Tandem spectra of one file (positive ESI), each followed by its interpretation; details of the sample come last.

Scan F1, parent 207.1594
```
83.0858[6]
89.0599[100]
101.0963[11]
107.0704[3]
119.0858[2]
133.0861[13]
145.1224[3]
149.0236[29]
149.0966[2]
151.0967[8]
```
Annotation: C10H22O4, seen as [M+H]+; assigned to Triethylene glycol monobutyl ether, CCCCOCCOCCOCCO. Observed at 5.3 min.
Possible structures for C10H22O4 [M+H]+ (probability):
Triethylene glycol monobutyl ether, CCCCOCCOCCOCCO (95%)
not listed (5%)

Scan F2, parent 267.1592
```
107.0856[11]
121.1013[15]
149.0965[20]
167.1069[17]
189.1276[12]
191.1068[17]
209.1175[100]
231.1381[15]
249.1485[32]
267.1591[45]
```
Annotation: Assigned ions: 249.1485 C15H21O3+, 209.1175 C12H17O3+, 149.0965 C10H13O+. Composition C15H23O4+; not identified further. Observed at 5.2 min.

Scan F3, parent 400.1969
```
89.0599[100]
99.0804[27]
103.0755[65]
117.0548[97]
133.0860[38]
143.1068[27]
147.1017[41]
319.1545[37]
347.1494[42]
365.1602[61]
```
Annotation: C19H30NO8+; most likely C19H26O8 as [M+NH4]+. No structure assigned. Observed at 5.2 min.

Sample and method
Source given for the study: environmental samples
MS platform: Q Exactive
Study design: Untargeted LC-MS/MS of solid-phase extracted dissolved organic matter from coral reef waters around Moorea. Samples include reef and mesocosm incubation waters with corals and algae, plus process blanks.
Extract: solid-phase extraction (PPL)
Setting: coral reef, Moorea
Material: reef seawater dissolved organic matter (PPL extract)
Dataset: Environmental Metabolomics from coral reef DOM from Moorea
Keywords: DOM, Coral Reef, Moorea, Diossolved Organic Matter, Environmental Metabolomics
